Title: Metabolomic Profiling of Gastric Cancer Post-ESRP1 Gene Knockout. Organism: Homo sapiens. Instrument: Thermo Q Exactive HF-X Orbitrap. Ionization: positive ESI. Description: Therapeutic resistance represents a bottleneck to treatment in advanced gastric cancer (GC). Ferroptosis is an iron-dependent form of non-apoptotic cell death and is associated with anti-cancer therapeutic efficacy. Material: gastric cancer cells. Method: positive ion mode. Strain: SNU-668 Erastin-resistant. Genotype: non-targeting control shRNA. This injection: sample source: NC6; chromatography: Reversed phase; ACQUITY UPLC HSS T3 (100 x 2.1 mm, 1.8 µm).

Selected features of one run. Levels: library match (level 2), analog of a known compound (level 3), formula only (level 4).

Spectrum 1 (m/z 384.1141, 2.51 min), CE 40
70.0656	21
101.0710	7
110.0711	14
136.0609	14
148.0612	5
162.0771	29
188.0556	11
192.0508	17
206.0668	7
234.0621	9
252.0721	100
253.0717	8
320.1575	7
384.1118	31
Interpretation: Tentative: S-N6-succinyladenosine (C14H17N5O8, [M+H]+), O=C(O)CC(Nc1ncnc2c1ncn2C1OC(CO)C(O)C1O)C(=O)O, or a close isomer.
Peak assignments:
136.0609: C4H10NO4+
188.0556: C7H10NO5+
192.0508: C6H10NO6+
234.0621: C9H8N5O3+
384.1118: precursor

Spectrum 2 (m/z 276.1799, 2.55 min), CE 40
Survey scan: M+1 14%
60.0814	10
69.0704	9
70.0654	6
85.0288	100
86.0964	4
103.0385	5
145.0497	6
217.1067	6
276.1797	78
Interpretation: [M+H]+ of CAR 6:0;O, C13H25NO5 (rule-based lipid annotation).
Peak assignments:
60.0814: C3H10N+
69.0704: C5H9+
70.0654: C4H8N+
85.0288: C4H5O2+
86.0964: C5H12N+
103.0385: C4H7O3+
145.0497: C6H9O4+
217.1067: C10H17O5+ (C3H9N lost)
276.1797: precursor

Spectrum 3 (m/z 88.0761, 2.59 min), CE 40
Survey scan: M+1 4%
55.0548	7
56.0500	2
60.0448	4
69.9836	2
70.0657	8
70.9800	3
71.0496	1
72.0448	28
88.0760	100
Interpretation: Composition C4H10NO+; not identified further.
Chance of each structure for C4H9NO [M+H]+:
0.34 Isobutyramide, CC(C)C(N)=O
0.17 Dimethylacetamide, CC(=O)N(C)C
0.13 Butyramide, CCCC(N)=O
0.04 2-amino-2-methylcyclopropan-1-ol, CC1(N)CC1O
0.04 butanal oxime, CCCC=NO
0.28 none of these
Peak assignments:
56.0500: C3H6N+ (CH4O lost)
60.0448: C2H6NO+ (C2H4 lost)
70.0657: C4H8N+ (H2O lost)
71.0496: C4H7O+ (NH3 lost)
72.0448: C3H6NO+ (CH4 lost)
88.0760: precursor

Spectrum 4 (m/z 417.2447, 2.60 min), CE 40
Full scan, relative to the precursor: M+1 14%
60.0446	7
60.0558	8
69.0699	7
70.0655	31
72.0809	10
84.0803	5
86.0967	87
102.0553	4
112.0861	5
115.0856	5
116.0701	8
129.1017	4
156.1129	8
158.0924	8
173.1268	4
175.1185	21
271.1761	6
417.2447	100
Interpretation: Ion C17H33N6O6+, likely [M+H]+ of C17H32N6O6; structure open. Class: Polypeptides.
Peak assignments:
60.0446: C2H6NO+
69.0699: C5H9+
70.0655: C4H8N+
72.0809: C4H10N+
84.0803: C5H10N+
86.0967: C5H12N+
102.0553: C4H8NO2+
112.0861: C5H10N3+
116.0701: C5H10NO2+
129.1017: C6H13N2O+
156.1129: C7H14N3O+
158.0924: C6H12N3O2+
175.1185: C6H15N4O2+
271.1761: C12H23N4O3+
417.2447: precursor

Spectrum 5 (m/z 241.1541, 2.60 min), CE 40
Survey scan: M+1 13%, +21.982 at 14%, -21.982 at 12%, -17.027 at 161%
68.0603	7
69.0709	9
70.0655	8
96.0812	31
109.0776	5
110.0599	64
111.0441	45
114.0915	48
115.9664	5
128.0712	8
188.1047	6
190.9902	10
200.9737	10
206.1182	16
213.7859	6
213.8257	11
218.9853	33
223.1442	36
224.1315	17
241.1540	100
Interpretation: Composition C12H21N2O3+; not identified further.
Peak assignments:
69.0709: C5H9+
70.0655: C4H8N+
96.0812: C6H10N+
110.0599: C6H8NO+
111.0441: C6H7O2+
114.0915: C6H12NO+
128.0712: C6H10NO2+
206.1182: C12H16NO2+ (H2O + NH3 lost)
223.1442: C12H19N2O2+ (H2O lost)
241.1540: precursor

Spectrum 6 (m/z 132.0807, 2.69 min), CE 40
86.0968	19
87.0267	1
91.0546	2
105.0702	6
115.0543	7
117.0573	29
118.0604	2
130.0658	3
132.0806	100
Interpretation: Composition C9H10N+; not identified further. Class: Indoles and derivatives.
Peak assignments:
91.0546: C7H7+ (C2H3N lost)
105.0702: C8H9+ (HCN lost)
115.0543: C9H7+ (NH3 lost)
117.0573: C8H7N+•
132.0806: precursor

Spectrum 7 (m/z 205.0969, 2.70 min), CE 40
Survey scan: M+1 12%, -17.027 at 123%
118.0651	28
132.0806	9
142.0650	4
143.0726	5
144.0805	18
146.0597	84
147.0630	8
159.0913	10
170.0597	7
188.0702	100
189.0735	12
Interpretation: C11H12N2O2, seen as [M+H]+. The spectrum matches Tryptophan, NC(Cc1c[nH]c2ccccc12)C(=O)O (MSI level 2). The spectrum does not separate it from O=C(O)CNCc1c[nH]c2ccccc12.
Peak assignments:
118.0651: C8H8N+ (C3H5NO2 lost)
132.0806: C9H10N+ (C2H3NO2 lost)
142.0650: C10H8N+ (CH5NO2 lost)
144.0805: C10H10N+ (CH3NO2 lost)
146.0597: C9H8NO+ (C2H5NO lost)
159.0913: C10H11N2+ (CH2O2 lost)
170.0597: C11H8NO+ (H2O + NH3 lost)
188.0702: C11H10NO2+ (NH3 lost)

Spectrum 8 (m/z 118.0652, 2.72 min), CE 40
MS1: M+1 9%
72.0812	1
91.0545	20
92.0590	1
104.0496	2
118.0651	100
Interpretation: Composition C8H8N+; not identified further.
Peak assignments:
91.0545: C7H7+ (HCN lost)
104.0496: C7H6N+ (CH2 lost)
118.0651: precursor

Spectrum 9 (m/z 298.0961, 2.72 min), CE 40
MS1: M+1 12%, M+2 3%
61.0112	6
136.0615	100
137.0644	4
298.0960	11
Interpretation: Neutral formula C11H15N5O3S ([M+H]+); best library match 5'-methylthioadenosine, SMILES c12ncnc(N)c1ncn2C1OC(CSC)C(O)C1O. Compound class: Nucleosides, nucleotides, and analogues > 5-deoxyribonucleosides.
Peak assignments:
61.0112: C2H5S+
136.0615: C5H6N5+ protonated adenine
298.0960: precursor

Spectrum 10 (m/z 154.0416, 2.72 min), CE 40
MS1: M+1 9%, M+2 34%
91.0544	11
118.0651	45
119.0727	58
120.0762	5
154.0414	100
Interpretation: Composition C8H9ClN+; not identified further. May be an in-source fragment.
Peak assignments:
91.0544: C7H7+ (CH2ClN lost)
118.0651: C8H8N+ (HCl lost)
119.0727: C8H9N+•
154.0414: precursor

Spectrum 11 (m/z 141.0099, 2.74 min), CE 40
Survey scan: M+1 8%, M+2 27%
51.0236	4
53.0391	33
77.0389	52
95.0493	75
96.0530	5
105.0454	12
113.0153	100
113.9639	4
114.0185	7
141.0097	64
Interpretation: Ion C7H6ClO+, likely [M+H]+ of C7H5ClO; structure open.
Chance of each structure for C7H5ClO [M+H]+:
0.41 4-Chlorobenzaldehyde, O=Cc1ccc(Cl)cc1
0.13 2-Chlorobenzaldehyde, O=Cc1ccccc1Cl
0.10 3-chlorobenzaldehyde, O=Cc1cccc(Cl)c1
0.36 none of these
Peak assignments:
51.0236: C4H3+ (C3H3ClO lost)
53.0391: C4H5+ (C3HClO lost)
77.0389: C6H5+ (CHClO lost)
113.0153: C6H6Cl+ (CO lost)
141.0097: precursor

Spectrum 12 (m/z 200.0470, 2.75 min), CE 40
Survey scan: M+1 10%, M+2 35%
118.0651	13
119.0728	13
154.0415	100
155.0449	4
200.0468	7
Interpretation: Level 2: Fenclonine | C9H10ClNO2 | [M+H]+ | NC(Cc1ccc(Cl)cc1)C(=O)O. (Organic acids and derivatives / Carboxylic acids and derivatives).
Peak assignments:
118.0651: C8H8N+ (CH3ClO2 lost)
119.0728: C8H9N+•
154.0415: C8H9ClN+ (CH2O2 lost)
200.0468: precursor

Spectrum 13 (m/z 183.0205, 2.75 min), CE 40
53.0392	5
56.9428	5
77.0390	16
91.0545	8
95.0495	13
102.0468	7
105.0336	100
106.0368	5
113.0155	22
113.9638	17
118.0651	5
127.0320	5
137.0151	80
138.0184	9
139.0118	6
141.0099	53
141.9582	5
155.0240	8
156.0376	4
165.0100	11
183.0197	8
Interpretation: Composition C9H8ClO2+; not identified further.
Peak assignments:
53.0392: C4H5+
77.0390: C6H5+
91.0545: C7H7+ (C2HClO2 lost)
95.0495: C6H7O+ (C3HClO lost)
105.0336: C7H5O+ (C2H3ClO lost)
113.0155: C6H6Cl+ (C3H2O2 lost)
127.0320: C7H8Cl+ (C2O2 lost)
137.0151: C8H6Cl+ (CH2O2 lost)
141.0099: C7H6ClO+ (C2H2O lost)
165.0100: C9H6ClO+ (H2O lost)
183.0197: precursor

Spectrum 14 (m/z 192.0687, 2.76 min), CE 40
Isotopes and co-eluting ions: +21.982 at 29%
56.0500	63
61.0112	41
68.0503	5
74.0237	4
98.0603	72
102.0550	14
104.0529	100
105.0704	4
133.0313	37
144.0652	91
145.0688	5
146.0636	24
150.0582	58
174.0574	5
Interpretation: [M+H]+, C7H13NO3S, CSCCC(N=C(C)O)C(=O)O, N-acetyl-dl-methionine [level 2] The spectrum does not separate it from CCCC(=O)NC(CS)C(=O)O. Class: Organic acids and derivatives > Carboxylic acids and derivatives.
Peak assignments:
56.0500: C3H6N+
61.0112: C2H5S+
68.0503: C4H6N+
74.0237: C2H4NO2+
98.0603: C5H8NO+ (C2H6O2S lost)
102.0550: C4H8NO2+ (C3H6OS lost)
104.0529: C4H10NS+ (C3H4O3 lost)
133.0313: C5H9O2S+ (C2H5NO lost)
144.0652: C6H10NO3+ (CH4S lost)
146.0636: C6H12NOS+ (CH2O2 lost)
150.0582: C5H12NO2S+ (C2H2O lost)

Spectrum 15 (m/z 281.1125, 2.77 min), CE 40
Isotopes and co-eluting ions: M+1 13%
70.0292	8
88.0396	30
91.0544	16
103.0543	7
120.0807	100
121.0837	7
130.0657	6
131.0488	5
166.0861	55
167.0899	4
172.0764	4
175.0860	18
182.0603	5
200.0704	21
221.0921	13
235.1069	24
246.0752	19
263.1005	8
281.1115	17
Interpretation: Asp-Phe, C13H16N2O5, [M+H]+, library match (level 2). SMILES NC(CC(=O)O)C(=O)NC(Cc1ccccc1)C(=O)O.
Peak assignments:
70.0292: C3H4NO+
88.0396: C3H6NO2+
91.0544: C7H7+ benzyl/tropylium
103.0543: C8H7+
120.0807: C8H10N+ phenylalanine immonium
130.0657: C9H8N+
131.0488: C9H7O+
166.0861: C9H12NO2+ (piece *NC(Cc1ccccc1)C(=O)O)
172.0764: C11H10NO+
175.0860: C10H11N2O+
182.0603: C12H8NO+ (CH9NO4 lost)
200.0704: C12H10NO2+ (CH7NO3 lost)
221.0921: C11H13N2O3+ (piece *C(N)C(=O)NC(Cc1ccccc1)C(=O)O)
281.1115: precursor

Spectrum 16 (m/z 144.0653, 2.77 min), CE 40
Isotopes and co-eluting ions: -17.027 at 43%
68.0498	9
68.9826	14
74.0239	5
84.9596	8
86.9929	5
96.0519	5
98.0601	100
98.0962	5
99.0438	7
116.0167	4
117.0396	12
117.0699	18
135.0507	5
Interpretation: Composition C6H10NO3+; not identified further. May be an in-source fragment.
Peak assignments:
68.0498: C4H6N+ (C2H4O3 lost)
74.0239: C2H4NO2+ (C4H6O lost)
98.0601: C5H8NO+ (CH2O2 lost)
99.0438: C5H7O2+ (CH3NO lost)

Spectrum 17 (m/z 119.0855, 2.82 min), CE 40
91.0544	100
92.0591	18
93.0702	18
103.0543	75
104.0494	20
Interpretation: Composition C9H11+; not identified further. May be an in-source fragment.
Peak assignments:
91.0544: C7H7+ (C2H4 lost)
93.0702: C7H9+ (C2H2 lost)
103.0543: C8H7+ (CH4 lost)

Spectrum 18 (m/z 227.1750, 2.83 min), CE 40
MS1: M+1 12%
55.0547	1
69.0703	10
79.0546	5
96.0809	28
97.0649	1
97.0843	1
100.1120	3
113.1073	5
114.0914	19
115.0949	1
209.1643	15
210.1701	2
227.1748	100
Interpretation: Composition C12H23N2O2+; not identified further.
Peak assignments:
55.0547: C4H7+
69.0703: C5H9+
79.0546: C6H7+
96.0809: C6H10N+
97.0649: C6H9O+
100.1120: C6H14N+
113.1073: C6H13N2+
114.0914: C6H12NO+
209.1643: C12H21N2O+ (H2O lost)
227.1748: precursor

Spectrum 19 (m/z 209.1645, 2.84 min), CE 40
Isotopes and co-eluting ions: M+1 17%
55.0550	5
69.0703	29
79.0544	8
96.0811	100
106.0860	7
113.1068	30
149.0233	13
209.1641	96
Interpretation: Composition C12H21N2O+; not identified further.
Chance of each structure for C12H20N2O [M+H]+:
0.12 1-(3,4,5,6-tetrahydro-2H-azepin-7-yl)azepan-2-one, O=C1CCCCCN1C1=NCCCCC1
0.88 none of these
Peak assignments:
55.0550: C4H7+
69.0703: C5H9+
79.0544: C6H7+
96.0811: C6H10N+
113.1068: C6H13N2+ (C6H8O lost)
209.1641: precursor

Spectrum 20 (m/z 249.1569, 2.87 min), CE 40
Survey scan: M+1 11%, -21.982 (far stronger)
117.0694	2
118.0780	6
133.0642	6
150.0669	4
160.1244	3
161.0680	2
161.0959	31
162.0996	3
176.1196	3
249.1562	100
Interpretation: Composition C12H22N2NaO2+; not identified further. Another ion of the same compound would help confirm this.
Peak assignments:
117.0694: C9H9+
118.0780: C9H10+•
133.0642: C9H9O+
161.0680: C7H10N2NaO+ (C5H12O lost)
161.0959: C11H13O+ (CH9N2NaO lost)
176.1196: C12H16O+•
249.1562: precursor

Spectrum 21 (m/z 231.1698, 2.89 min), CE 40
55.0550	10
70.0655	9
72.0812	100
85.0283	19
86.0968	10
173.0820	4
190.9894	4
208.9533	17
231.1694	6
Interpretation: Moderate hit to ValylIsoleucine, CCC(C)C(NC(=O)C(N)C(C)C)C(=O)O; C11H22N2O3 as [M+H]+. The formula is firmer than the structure.
Peak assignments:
55.0550: C4H7+
70.0655: C4H8N+
72.0812: C4H10N+
86.0968: C5H12N+
231.1694: precursor

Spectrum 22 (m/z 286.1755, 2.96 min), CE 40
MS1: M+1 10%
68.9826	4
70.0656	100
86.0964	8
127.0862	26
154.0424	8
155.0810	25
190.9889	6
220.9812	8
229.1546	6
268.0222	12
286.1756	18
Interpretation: Ion C13H24N3O4+, likely [M+H]+ of C13H23N3O4; structure open.
Chance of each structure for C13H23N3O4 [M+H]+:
0.15 Gly-Pro-Ile, CCC(C)C(NC(=O)C1CCCN1C(=O)CN)C(=O)O
0.10 Gly-Pro-Leu, CC(C)CC(NC(=O)C1CCCN1C(=O)CN)C(=O)O
0.75 none of these
Peak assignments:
70.0656: C4H8N+
86.0964: C5H12N+
127.0862: C6H11N2O+
155.0810: C7H11N2O2+
229.1546: C11H21N2O3+ (C2H3NO lost)
286.1756: precursor

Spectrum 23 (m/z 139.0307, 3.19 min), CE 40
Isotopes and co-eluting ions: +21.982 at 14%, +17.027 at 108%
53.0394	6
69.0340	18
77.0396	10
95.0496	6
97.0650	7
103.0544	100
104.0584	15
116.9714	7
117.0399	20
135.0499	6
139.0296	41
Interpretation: Composition C8H8Cl+; not identified further. Another ion of the same compound would help confirm this.
Peak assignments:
53.0394: C4H5+ (C4H3Cl lost)
77.0396: C6H5+ (C2H3Cl lost)
103.0544: C8H7+ (HCl lost)
139.0296: precursor

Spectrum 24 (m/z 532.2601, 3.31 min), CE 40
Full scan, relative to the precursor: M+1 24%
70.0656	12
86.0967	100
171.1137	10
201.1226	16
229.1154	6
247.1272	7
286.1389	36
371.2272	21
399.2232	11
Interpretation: Ion C22H38N5O10+, likely [M+H]+ of C22H37N5O10; structure open.
Peak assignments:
70.0656: C4H8N+
86.0967: C5H12N+
171.1137: C8H15N2O2+
229.1154: C5H17N4O6+
286.1389: C12H20N3O5+
371.2272: C16H35O9+

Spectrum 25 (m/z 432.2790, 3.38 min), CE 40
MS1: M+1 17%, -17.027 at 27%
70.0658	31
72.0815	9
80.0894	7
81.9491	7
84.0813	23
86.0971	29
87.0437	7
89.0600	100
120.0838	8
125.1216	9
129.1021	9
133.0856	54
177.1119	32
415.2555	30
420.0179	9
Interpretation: Composition C18H42NO10+; not identified further.
Peak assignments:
87.0437: C4H7O2+
89.0600: C4H9O2+
133.0856: C6H13O3+
177.1119: C8H17O4+
415.2555: C18H39O10+ (NH3 lost)
